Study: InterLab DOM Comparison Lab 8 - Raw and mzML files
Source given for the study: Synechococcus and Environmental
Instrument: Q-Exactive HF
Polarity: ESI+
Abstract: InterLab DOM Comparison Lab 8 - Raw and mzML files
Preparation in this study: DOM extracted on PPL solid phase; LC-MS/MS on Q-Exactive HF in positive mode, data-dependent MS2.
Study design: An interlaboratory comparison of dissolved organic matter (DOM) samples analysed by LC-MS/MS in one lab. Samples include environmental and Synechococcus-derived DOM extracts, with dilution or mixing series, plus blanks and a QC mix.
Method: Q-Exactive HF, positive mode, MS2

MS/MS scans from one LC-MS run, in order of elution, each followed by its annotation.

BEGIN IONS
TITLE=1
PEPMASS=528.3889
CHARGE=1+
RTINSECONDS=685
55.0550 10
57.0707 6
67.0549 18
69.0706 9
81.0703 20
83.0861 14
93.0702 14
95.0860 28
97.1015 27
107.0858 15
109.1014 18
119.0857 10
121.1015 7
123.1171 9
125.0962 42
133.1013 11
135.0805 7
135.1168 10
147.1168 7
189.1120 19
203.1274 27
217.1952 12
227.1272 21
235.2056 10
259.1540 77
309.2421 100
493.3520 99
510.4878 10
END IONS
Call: Ion C29H54NO7+, likely [M+NH4]+ of C29H50O7; structure open.
Candidates for C29H50O7 [M+NH4]+, with the chance of each: CCCC=CCC=CCCCCCCCC(=O)OC(CO)COC(=O)CCCCCCCC(=O)OC (in silico) 10%; CCCC=CCC=CCCCCCCCC(=O)OCC(CO)OC(=O)CCCCCCCC(=O)OC (in silico) 3%; something else 87%
Assigned peaks: 493.3520 C29H49O6+ loss of H2O + NH3; 309.2421 C19H33O3+; 259.1540 C13H23O5+; 235.2056 C16H27O+; 227.1272 C12H19O4+; 217.1952 C16H25+; 203.1274 C10H19O4+; 189.1120 C9H17O4+; 147.1168 C11H15+; 135.1168 C10H15+; 135.0805 C9H11O+; 133.1013 C10H13+; 125.0962 C8H13O+; 123.1171 C9H15+; 121.1015 C9H13+; 119.0857 C9H11+; 109.1014 C8H13+; 107.0858 C8H11+; 97.1015 C7H13+; 95.0860 C7H11+; 93.0702 C7H9+; 83.0861 C6H11+; 81.0703 C6H9+; 69.0706 C5H9+; 67.0549 C5H7+; 57.0707 C4H9+; 55.0550 C4H7+

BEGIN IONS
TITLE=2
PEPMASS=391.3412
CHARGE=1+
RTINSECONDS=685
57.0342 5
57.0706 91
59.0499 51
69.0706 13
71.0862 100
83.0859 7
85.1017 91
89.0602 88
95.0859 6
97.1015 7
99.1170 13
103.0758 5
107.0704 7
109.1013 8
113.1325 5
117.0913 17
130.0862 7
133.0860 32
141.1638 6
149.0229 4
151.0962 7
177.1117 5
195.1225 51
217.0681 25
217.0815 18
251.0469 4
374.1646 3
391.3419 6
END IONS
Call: Ion C22H47O5+, likely [M+H]+ of C22H46O5; structure open.
Candidates for C22H46O5 [M+H]+, with the chance of each: 2-[2-[2-(2-tetradecoxyethoxy)ethoxy]ethoxy]ethanol, CCCCCCCCCCCCCCOCCOCCOCCOCCO 15%; CCCCCCCCCCCCCOCC(C)OCCOCCOCCO (in silico) 3%; something else 82%
Assigned peaks: 391.3419 C22H47O5+ precursor; 195.1225 C8H19O5+; 151.0962 C6H15O4+; 141.1638 C10H21+; 117.0913 C6H13O2+; 113.1325 C8H17+; 109.1013 C8H13+; 107.0704 C4H11O3+; 103.0758 C5H11O2+; 99.1170 C7H15+; 97.1015 C7H13+; 95.0859 C7H11+; 85.1017 C6H13+; 83.0859 C6H11+; 71.0862 C5H11+; 69.0706 C5H9+; 59.0499 C3H7O+; 57.0706 C4H9+; 57.0342 C3H5O+

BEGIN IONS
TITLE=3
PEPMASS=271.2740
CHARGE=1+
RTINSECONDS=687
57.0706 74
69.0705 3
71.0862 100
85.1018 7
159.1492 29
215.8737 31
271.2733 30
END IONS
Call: Ion C16H35N2O+, likely [M+H]+ of C16H34N2O; structure open.
Candidates for C16H34N2O [M+H]+, with the chance of each: N,N-dioctylnitrous amide, CCCCCCCCN(CCCCCCCC)N=O 39%; N,N-bis(2-ethylhexyl)nitrous amide, CCCCC(CC)CN(CC(CC)CCCC)N=O 11%; something else 50%
Assigned peaks: 271.2733 C16H35N2O+ precursor; 159.1492 C8H19N2O+; 85.1018 C6H13+; 71.0862 C5H11+; 57.0706 C4H9+

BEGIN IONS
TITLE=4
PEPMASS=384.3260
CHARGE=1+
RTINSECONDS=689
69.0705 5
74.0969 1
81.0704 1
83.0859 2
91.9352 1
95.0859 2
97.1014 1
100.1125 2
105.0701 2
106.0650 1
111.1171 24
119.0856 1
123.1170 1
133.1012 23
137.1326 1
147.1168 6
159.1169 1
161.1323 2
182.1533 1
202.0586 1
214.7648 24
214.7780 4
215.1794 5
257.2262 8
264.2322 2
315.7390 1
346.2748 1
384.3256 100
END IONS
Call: The ion is C26H42NO+.
Assigned peaks: 384.3256 C26H42NO+ precursor; 264.2322 C17H30NO+; 257.2262 C19H29+; 215.1794 C16H23+; 182.1533 C11H20NO+; 161.1323 C12H17+; 159.1169 C12H15+; 147.1168 C11H15+; 137.1326 C10H17+; 133.1012 C10H13+; 123.1170 C9H15+; 119.0856 C9H11+; 111.1171 C8H15+; 105.0701 C8H9+; 100.1125 C6H14N+; 97.1014 C7H13+; 95.0859 C7H11+; 83.0859 C6H11+; 81.0704 C6H9+; 74.0969 C4H12N+; 69.0705 C5H9+

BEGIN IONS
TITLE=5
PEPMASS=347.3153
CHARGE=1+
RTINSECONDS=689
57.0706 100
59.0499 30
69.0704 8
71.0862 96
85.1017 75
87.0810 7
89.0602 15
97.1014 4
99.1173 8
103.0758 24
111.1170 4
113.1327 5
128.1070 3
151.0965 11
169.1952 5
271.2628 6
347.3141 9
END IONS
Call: Ion C20H43O4+, likely [M+H]+ of C20H42O4; structure open.
Assigned peaks: 347.3141 C20H43O4+ precursor; 271.2628 C17H35O2+ loss of C3H8O2; 169.1952 C12H25+; 151.0965 C6H15O4+; 113.1327 C8H17+; 111.1170 C8H15+; 103.0758 C5H11O2+; 99.1173 C7H15+; 97.1014 C7H13+; 87.0810 C5H11O+; 85.1017 C6H13+; 71.0862 C5H11+; 69.0704 C5H9+; 59.0499 C3H7O+; 57.0706 C4H9+

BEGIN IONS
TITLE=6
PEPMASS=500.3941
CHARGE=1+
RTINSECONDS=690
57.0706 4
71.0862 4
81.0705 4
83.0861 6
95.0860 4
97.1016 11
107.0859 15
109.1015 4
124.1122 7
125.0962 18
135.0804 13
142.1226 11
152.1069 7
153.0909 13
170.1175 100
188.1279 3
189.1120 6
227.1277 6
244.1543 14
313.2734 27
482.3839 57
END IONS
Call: Ion C28H54NO6+, likely [M+H]+ of C28H53NO6; structure open. Likely class: Glycerolipids.
Assigned peaks: 482.3839 C28H52NO5+ loss of H2O; 313.2734 C19H37O3+; 244.1543 C12H22NO4+; 227.1277 C12H19O4+; 189.1120 C9H17O4+; 170.1175 C9H16NO2+; 153.0909 C9H13O2+; 152.1069 C9H14NO+; 142.1226 C8H16NO+; 135.0804 C9H11O+; 125.0962 C8H13O+; 124.1122 C8H14N+; 107.0859 C8H11+; 97.1016 C7H13+; 83.0861 C6H11+; 57.0706 C4H9+

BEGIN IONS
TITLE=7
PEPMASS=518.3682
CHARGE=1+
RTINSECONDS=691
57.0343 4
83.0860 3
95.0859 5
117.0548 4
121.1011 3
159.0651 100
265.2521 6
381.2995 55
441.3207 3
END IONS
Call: Ion C27H52NO8+, likely [M+NH4]+ of C27H48O8; structure open.
Candidates for C27H48O8 [M+NH4]+, with the chance of each: 2,3-diacetyloxypropyl 12-acetyloxyoctadecanoate, CCCCCCC(CCCCCCCCCCC(=O)OCC(COC(C)=O)OC(C)=O)OC(C)=O 45%; 1,3-diacetyloxypropan-2-yl 12-acetyloxyoctadecanoate, CCCCCCC(CCCCCCCCCCC(=O)OC(COC(C)=O)COC(C)=O)OC(C)=O 7%; CCCCCCCC(CCCCCCCCCC(=O)OCC(COC(C)=O)OC(C)=O)OC(C)=O 6%; 2,3-diacetyloxypropyl 9-acetyloxyoctadecanoate, CCCCCCCCCC(CCCCCCCC(=O)OCC(COC(C)=O)OC(C)=O)OC(C)=O 4%; 1,3-diacetyloxypropan-2-yl 10-acetyloxyoctadecanoate, CCCCCCCCC(CCCCCCCCC(=O)OC(COC(C)=O)COC(C)=O)OC(C)=O 3%; something else 35%
Assigned peaks: 381.2995 C23H41O4+; 265.2521 C18H33O+; 159.0651 C7H11O4+; 95.0859 C7H11+; 57.0343 C3H5O+

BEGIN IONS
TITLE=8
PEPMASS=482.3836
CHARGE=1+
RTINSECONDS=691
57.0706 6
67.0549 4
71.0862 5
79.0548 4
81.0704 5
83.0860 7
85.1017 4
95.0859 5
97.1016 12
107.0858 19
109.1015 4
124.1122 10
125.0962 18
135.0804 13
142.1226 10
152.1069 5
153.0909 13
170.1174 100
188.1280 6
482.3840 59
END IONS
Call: Tentative composition C28H52NO5+. This ion alone may not settle the call.
Assigned peaks: 482.3840 C28H52NO5+ precursor; 188.1280 C9H18NO3+; 170.1174 C9H16NO2+; 153.0909 C9H13O2+; 152.1069 C9H14NO+; 142.1226 C8H16NO+; 135.0804 C9H11O+; 125.0962 C8H13O+; 124.1122 C8H14N+; 109.1015 C8H13+; 107.0858 C8H11+; 97.1016 C7H13+; 95.0859 C7H11+; 83.0860 C6H11+; 81.0704 C6H9+; 71.0862 C5H11+; 67.0549 C5H7+; 57.0706 C4H9+

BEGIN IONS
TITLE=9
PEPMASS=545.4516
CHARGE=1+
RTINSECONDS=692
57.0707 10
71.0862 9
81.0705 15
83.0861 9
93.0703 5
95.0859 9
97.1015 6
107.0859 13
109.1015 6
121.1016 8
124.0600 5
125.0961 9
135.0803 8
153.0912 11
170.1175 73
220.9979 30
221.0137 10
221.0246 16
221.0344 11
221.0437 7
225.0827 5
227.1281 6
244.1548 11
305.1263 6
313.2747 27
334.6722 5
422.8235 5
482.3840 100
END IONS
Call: Ion C30H61N2O6+, likely [M+NH4]+ of C30H57NO6; structure open. Likely class: Glycerolipids.
Candidates for C30H57NO6 [M+NH4]+, with the chance of each: CCCCCCCCCCCCCCCCCC(=O)OC(CO)COC(=O)CCCCCCCC(N)=O (in silico) 9%; CCCCCCCCCCCCCCCCCC(=O)OCC(CO)OC(=O)CCCCCCCC(N)=O (in silico) 6%; something else 85%
Assigned peaks: 482.3840 C28H52NO5+ loss of C2H9NO; 313.2747 C19H37O3+; 244.1548 C12H22NO4+; 227.1281 C12H19O4+; 170.1175 C9H16NO2+; 153.0912 C9H13O2+; 135.0803 C9H11O+; 125.0961 C8H13O+; 124.0600 C3H10NO4+; 121.1016 C9H13+; 109.1015 C8H13+; 107.0859 C8H11+; 97.1015 C7H13+; 95.0859 C7H11+; 93.0703 C7H9+; 83.0861 C6H11+; 81.0705 C6H9+; 71.0862 C5H11+; 57.0707 C4H9+

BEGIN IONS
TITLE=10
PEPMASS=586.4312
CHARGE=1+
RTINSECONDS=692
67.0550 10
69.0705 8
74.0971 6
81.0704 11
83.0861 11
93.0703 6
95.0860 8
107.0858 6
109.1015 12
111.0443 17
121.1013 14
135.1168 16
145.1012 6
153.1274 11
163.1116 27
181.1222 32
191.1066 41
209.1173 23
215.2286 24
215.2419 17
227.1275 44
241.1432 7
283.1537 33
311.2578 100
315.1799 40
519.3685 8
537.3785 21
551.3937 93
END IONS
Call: Ion C32H60NO8+, likely [M+NH4]+ of C32H56O8; structure open.
Assigned peaks: 551.3937 C32H55O7+ loss of H2O + NH3; 537.3785 C31H53O7+ loss of CH7NO; 519.3685 C31H51O6+ loss of CH9NO2; 315.1799 C16H27O6+; 311.2578 C19H35O3+; 283.1537 C15H23O5+; 241.1432 C13H21O4+; 227.1275 C12H19O4+; 209.1173 C12H17O3+; 191.1066 C12H15O2+; 181.1222 C11H17O2+; 163.1116 C11H15O+; 153.1274 C10H17O+; 145.1012 C11H13+; 135.1168 C10H15+; 121.1013 C9H13+; 111.0443 C6H7O2+; 109.1015 C8H13+; 107.0858 C8H11+; 95.0860 C7H11+; 93.0703 C7H9+; 83.0861 C6H11+; 81.0704 C6H9+; 69.0705 C5H9+; 67.0550 C5H7+

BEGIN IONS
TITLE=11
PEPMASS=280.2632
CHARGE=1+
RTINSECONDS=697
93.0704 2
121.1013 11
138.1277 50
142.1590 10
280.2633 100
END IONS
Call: The ion is C18H34NO+.
Assigned peaks: 280.2633 C18H34NO+ precursor; 142.1590 C9H20N+; 138.1277 C9H16N+; 121.1013 C9H13+

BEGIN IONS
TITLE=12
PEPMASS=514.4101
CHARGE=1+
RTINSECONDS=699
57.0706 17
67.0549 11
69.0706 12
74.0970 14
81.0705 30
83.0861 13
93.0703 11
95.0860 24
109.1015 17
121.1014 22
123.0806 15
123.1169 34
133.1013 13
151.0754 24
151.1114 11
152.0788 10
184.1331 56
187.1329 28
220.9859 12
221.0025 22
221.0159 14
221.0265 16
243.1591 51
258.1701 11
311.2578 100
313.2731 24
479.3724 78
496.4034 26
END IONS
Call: The ion is C29H56NO6+. Likely class: Glycerolipids.
Assigned peaks: 479.3724 C29H51O5+ loss of H2O + NH3; 311.2578 C19H35O3+; 258.1701 C13H24NO4+; 243.1591 C13H23O4+; 187.1329 C10H19O3+; 184.1331 C10H18NO2+; 151.1114 C10H15O+; 151.0754 C9H11O2+; 133.1013 C10H13+; 123.1169 C9H15+; 123.0806 C8H11O+; 121.1014 C9H13+; 109.1015 C8H13+; 95.0860 C7H11+; 93.0703 C7H9+; 83.0861 C6H11+; 81.0705 C6H9+; 69.0706 C5H9+; 67.0549 C5H7+; 57.0706 C4H9+

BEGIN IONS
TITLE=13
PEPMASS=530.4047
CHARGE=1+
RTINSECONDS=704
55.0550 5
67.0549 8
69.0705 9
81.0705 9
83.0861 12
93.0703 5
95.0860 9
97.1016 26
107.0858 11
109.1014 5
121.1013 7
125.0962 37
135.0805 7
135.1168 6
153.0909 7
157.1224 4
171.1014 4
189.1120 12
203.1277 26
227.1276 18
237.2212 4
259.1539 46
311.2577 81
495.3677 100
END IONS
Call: Ion C29H56NO7+, likely [M+NH4]+ of C29H52O7; structure open.
Assigned peaks: 495.3677 C29H51O6+ loss of H2O + NH3; 311.2577 C19H35O3+; 259.1539 C13H23O5+; 237.2212 C16H29O+; 227.1276 C12H19O4+; 203.1277 C10H19O4+; 189.1120 C9H17O4+; 153.0909 C9H13O2+; 135.1168 C10H15+; 135.0805 C9H11O+; 125.0962 C8H13O+; 121.1013 C9H13+; 109.1014 C8H13+; 107.0858 C8H11+; 97.1016 C7H13+; 95.0860 C7H11+; 93.0703 C7H9+; 83.0861 C6H11+; 81.0705 C6H9+; 69.0705 C5H9+; 67.0549 C5H7+; 55.0550 C4H7+

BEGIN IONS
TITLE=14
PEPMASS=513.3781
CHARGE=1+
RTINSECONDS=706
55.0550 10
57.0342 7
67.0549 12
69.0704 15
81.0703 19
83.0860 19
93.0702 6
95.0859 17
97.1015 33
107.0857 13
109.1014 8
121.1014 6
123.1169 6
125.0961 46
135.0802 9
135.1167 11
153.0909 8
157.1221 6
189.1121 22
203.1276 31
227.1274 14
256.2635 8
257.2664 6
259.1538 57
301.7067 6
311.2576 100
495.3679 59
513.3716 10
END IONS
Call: Ion C29H53O7+, likely [M+H]+ of C29H52O7; structure open.
Assigned peaks: 495.3679 C29H51O6+ loss of H2O; 311.2576 C19H35O3+; 259.1538 C13H23O5+; 227.1274 C12H19O4+; 203.1276 C10H19O4+; 189.1121 C9H17O4+; 157.1221 C9H17O2+; 153.0909 C9H13O2+; 135.1167 C10H15+; 135.0802 C9H11O+; 125.0961 C8H13O+; 123.1169 C9H15+; 121.1014 C9H13+; 109.1014 C8H13+; 107.0857 C8H11+; 97.1015 C7H13+; 95.0859 C7H11+; 93.0702 C7H9+; 83.0860 C6H11+; 81.0703 C6H9+; 69.0704 C5H9+; 67.0549 C5H7+; 57.0342 C3H5O+; 55.0550 C4H7+

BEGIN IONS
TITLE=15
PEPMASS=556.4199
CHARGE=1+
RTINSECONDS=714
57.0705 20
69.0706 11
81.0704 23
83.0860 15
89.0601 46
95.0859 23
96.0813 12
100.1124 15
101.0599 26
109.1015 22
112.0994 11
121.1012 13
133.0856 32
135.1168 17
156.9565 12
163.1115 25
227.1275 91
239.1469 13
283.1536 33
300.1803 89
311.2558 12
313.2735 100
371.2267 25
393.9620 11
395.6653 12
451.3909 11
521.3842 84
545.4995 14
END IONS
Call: The ion is C31H58NO7+. This ion alone may not settle the call.
Assigned peaks: 521.3842 C31H53O6+ loss of H2O + NH3; 313.2735 C19H37O3+; 300.1803 C15H26NO5+; 283.1536 C15H23O5+; 227.1275 C12H19O4+; 163.1115 C11H15O+; 135.1168 C10H15+; 121.1012 C9H13+; 109.1015 C8H13+; 101.0599 C5H9O2+; 100.1124 C6H14N+; 96.0813 C6H10N+; 95.0859 C7H11+; 83.0860 C6H11+; 81.0704 C6H9+; 69.0706 C5H9+; 57.0705 C4H9+

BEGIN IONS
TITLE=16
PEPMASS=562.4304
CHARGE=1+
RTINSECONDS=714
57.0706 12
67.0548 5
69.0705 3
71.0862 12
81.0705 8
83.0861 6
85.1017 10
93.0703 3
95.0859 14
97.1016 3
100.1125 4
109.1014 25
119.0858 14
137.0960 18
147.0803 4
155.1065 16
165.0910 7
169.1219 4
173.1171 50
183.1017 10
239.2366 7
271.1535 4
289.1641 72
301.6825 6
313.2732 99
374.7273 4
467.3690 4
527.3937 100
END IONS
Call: Ion C30H60NO8+, likely [M+NH4]+ of C30H56O8; structure open.
Assigned peaks: 527.3937 C30H55O7+ loss of H2O + NH3; 289.1641 C14H25O6+; 239.2366 C16H31O+; 183.1017 C10H15O3+; 173.1171 C9H17O3+; 165.0910 C10H13O2+; 155.1065 C9H15O2+; 147.0803 C10H11O+; 137.0960 C9H13O+; 119.0858 C9H11+; 109.1014 C8H13+; 95.0859 C7H11+; 85.1017 C6H13+; 83.0861 C6H11+; 81.0705 C6H9+; 71.0862 C5H11+; 67.0548 C5H7+; 57.0706 C4H9+

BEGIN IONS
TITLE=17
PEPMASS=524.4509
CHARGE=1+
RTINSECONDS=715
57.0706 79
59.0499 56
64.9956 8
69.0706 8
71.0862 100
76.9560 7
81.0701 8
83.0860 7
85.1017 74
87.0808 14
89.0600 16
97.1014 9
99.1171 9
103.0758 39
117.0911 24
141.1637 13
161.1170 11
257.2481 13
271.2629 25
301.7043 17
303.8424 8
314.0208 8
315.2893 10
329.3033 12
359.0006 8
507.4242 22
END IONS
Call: Ion C28H62NO7+, likely [M+NH4]+ of C28H58O7; structure open. Likely class: Organooxygen compounds.
Candidates for C28H58O7 [M+NH4]+, with the chance of each: CCCCCCCCCCCCOCC(C)OCC(C)OCC(C)OCC(C)OCCOCCO 12%; CCCCCCCCCCOCC(C)OCC(C)OCC(C)OCC(C)OCC(C)OCC(C)O (in silico) 9%; something else 79%
Assigned peaks: 271.2629 C17H35O2+; 257.2481 C16H33O2+; 161.1170 C8H17O3+; 141.1637 C10H21+; 117.0911 C6H13O2+; 103.0758 C5H11O2+; 99.1171 C7H15+; 97.1014 C7H13+; 87.0808 C5H11O+; 85.1017 C6H13+; 83.0860 C6H11+; 81.0701 C6H9+; 71.0862 C5H11+; 69.0706 C5H9+; 59.0499 C3H7O+; 57.0706 C4H9+

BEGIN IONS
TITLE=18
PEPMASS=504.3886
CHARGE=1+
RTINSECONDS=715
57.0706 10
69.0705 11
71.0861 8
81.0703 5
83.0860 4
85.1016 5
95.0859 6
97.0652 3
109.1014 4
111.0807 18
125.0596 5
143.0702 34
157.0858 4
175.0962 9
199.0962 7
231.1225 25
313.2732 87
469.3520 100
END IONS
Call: Ion C27H54NO7+, likely [M+NH4]+ of C27H50O7; structure open. Likely class: Glycerolipids.
Assigned peaks: 469.3520 C27H49O6+ loss of H2O + NH3; 313.2732 C19H37O3+; 231.1225 C11H19O5+; 199.0962 C10H15O4+; 175.0962 C8H15O4+; 157.0858 C8H13O3+; 143.0702 C7H11O3+; 125.0596 C7H9O2+; 111.0807 C7H11O+; 95.0859 C7H11+; 85.1016 C6H13+; 83.0860 C6H11+; 81.0703 C6H9+; 71.0861 C5H11+; 69.0705 C5H9+; 57.0706 C4H9+

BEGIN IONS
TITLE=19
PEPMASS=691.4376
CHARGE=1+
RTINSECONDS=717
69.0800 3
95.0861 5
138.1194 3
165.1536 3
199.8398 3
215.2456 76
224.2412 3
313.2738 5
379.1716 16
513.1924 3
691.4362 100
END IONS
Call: Unassigned.

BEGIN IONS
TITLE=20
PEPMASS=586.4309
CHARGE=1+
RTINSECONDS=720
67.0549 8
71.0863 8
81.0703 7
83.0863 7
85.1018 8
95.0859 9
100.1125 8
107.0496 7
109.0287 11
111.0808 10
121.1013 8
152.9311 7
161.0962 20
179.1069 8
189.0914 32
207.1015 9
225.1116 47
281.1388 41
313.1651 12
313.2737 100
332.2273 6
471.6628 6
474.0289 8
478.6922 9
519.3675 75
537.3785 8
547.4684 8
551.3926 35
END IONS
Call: Ion C32H60NO8+, likely [M+NH4]+ of C32H56O8; structure open. Likely class: Glycerolipids.
Assigned peaks: 537.3785 C31H53O7+ loss of CH7NO; 519.3675 C31H51O6+ loss of CH9NO2; 313.2737 C19H37O3+; 313.1651 C16H25O6+; 281.1388 C15H21O5+; 225.1116 C12H17O4+; 207.1015 C12H15O3+; 189.0914 C12H13O2+; 179.1069 C11H15O2+; 161.0962 C11H13O+; 121.1013 C9H13+; 111.0808 C7H11O+; 109.0287 C6H5O2+; 107.0496 C7H7O+; 95.0859 C7H11+; 85.1018 C6H13+; 83.0863 C6H11+; 81.0703 C6H9+; 71.0863 C5H11+; 67.0549 C5H7+

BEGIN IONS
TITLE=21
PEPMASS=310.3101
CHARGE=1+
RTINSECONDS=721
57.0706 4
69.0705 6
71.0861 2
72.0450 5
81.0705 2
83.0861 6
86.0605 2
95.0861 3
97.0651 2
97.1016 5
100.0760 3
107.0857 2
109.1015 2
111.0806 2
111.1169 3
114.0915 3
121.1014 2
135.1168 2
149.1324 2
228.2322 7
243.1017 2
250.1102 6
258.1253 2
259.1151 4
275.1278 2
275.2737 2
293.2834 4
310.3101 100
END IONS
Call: The ion is C20H40NO+.
Assigned peaks: 310.3101 C20H40NO+ precursor; 293.2834 C20H37O+ loss of NH3; 275.2737 C20H35+ loss of H2O + NH3; 228.2322 C14H30NO+ loss of C6H10; 149.1324 C11H17+; 135.1168 C10H15+; 121.1014 C9H13+; 114.0915 C6H12NO+; 111.1169 C8H15+; 111.0806 C7H11O+; 109.1015 C8H13+; 107.0857 C8H11+; 100.0760 C5H10NO+; 97.1016 C7H13+; 97.0651 C6H9O+; 95.0861 C7H11+; 86.0605 C4H8NO+; 83.0861 C6H11+; 81.0705 C6H9+; 72.0450 C3H6NO+; 71.0861 C5H11+; 69.0705 C5H9+; 57.0706 C4H9+

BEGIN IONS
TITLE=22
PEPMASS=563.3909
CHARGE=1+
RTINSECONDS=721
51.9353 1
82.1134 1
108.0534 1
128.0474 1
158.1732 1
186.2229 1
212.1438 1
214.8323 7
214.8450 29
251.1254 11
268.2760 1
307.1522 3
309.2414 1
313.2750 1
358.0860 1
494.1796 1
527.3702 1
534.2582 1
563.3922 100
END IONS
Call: Unassigned.
